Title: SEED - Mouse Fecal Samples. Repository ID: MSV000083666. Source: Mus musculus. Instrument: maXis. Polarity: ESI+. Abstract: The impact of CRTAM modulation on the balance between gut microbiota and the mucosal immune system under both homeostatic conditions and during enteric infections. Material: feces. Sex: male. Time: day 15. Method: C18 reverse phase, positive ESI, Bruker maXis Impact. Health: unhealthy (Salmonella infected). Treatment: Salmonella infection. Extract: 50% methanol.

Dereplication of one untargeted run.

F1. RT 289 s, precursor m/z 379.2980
strong (>30%): 147.0815 [C10H11O+] 163.0752 [C10H11O2+] 175.0759 [C11H11O2+] 245.1917 [C17H25O+] 273.1862 344.2597 [C22H34NO2+] 361.2862 [C22H37N2O2+]
medium (5-30%): 81.0703 [C6H9+] 135.0810 [C9H11O+] 151.0756 [C9H11O2+] 157.1021 [C12H13+] 161.0970 [C11H13O+] 171.1174 [C13H15+] 175.1128 [C12H15O+] 185.0965 [C13H13O+] 189.1280 [C13H17O+] 203.1069 [C13H15O2+] 255.1755
Interpretation: Tentative composition C22H39N2O3+.

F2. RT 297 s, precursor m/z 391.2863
strong (>30%): 159.1177 [C12H15+] 355.2647 [C24H35O2+]
medium (5-30%): 105.0702 [C8H9+] 107.0858 [C8H11+] 131.0859 [C10H11+] 133.1017 [C10H13+] 135.1169 [C10H15+] 145.1016 [C11H13+] 147.1176 [C11H15+] 161.1328 [C12H17+] 173.1328 [C13H17+] 185.1332 [C14H17+] 195.1389 [C12H19O2+] 199.1491 [C15H19+] 213.1650 [C16H21+] 337.2538 [C24H33O+] 356.2683 373.2747 [C24H37O3+]
Interpretation: Ion formula C24H39O4+; adduct and structure open.

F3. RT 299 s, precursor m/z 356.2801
strong (>30%): 292.2644 [C19H34NO+] 310.2761 [C19H36NO2+]
medium (5-30%): 81.0691 95.0859 [C7H11+] 114.1283 [C7H16N+] 119.0851 [C9H11+] 126.1284 [C8H16N+] 147.1159 275.2391 [C19H31O+] 293.2557 308.2567 311.2781 356.2841 [C20H38NO4+ precursor]
weak (<5%): 74.0236 [C2H4NO2+] 96.0887 109.1022 [C8H13+] 140.1431 [C9H18N+] 149.1323 [C11H17+]
Interpretation: Likely formula C20H37NO4 ([M+H]+, ion C20H38NO4+).
Structure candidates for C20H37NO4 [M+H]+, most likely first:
NC(CCCCCCCCC=CCCCCCCCC(=O)O)C(=O)O (in silico) (0.15)
18-(carboxymethylamino)octadec-9-enoic acid, O=C(O)CCCCCCCC=CCCCCCCCCNCC(=O)O (0.11)
something else (0.74)

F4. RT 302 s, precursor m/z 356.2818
strong (>30%): 292.2653 [C19H34NO+] 310.2762 [C19H36NO2+]
medium (5-30%): 109.1017 [C8H13+] 121.1017 [C9H13+] 173.1337 [C13H17+] 182.1539 [C11H20NO+] 275.2399 293.2542 311.2787 312.2845
weak (<5%): 81.0711 105.0699 [C8H9+] 133.1015 135.1154 161.1361 165.1053 178.0656 187.1509
Interpretation: Likely formula C20H37NO4 ([M+H]+, ion C20H38NO4+).
Structure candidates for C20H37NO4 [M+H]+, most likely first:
NC(CCCCCCCCC=CCCCCCCCC(=O)O)C(=O)O (in silico) (0.15)
18-(carboxymethylamino)octadec-9-enoic acid, O=C(O)CCCCCCCC=CCCCCCCCCNCC(=O)O (0.11)
something else (0.74)

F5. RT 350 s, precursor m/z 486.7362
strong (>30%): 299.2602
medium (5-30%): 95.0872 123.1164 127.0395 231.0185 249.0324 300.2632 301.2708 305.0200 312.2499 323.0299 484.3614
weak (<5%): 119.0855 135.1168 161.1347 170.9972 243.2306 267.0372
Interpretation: No confident match or formula.

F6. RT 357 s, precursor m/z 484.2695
strong (>30%): 299.2598 [C18H35O3+]
medium (5-30%): 88.0402 [C3H6NO2+] 98.9849 [H4O4P+] 155.0110 [C3H8O5P+] 173.0216 [C3H10O6P+] 300.2646 312.2545 [C18H34NO3+]
weak (<5%): 85.1010 95.0860 106.0512 109.1014 111.1172 123.1177 137.1336 266.2503 301.2653 313.2586 379.2284
Interpretation: Ion formula C21H43NO9P+; adduct and structure open. Class: Glycerophospholipids.

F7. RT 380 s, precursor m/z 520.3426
strong (>30%): 184.0742 [C5H15NO4P+]
medium (5-30%): 86.0969 [C5H12N+] 104.1074 [C5H14NO+] 125.0004 [C2H6O4P+] 185.0773 520.3422 [C26H51NO7P+ precursor]
weak (<5%): 105.1109 166.0623 258.1106 337.2762 433.2340 502.3303 503.3362
Interpretation: Lipid: LPC 18:2 (C26H50NO7P, [M+H]+).

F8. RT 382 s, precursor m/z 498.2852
strong (>30%): 313.2750 [C19H37O3+]
medium (5-30%): 88.0395 [C3H6NO2+] 98.9843 [H4O4P+] 109.1010 [C8H13+] 155.0106 [C3H8O5P+] 173.0211 [C3H10O6P+] 314.2803 326.2726 495.3463
weak (<5%): 104.1065 [C5H14NO+] 121.1039 135.1192 184.0729 189.1621 239.2342 261.1836 393.2428 437.3444
Interpretation: Ion formula C22H45NO9P+; adduct and structure open. Class: Glycerophospholipids.
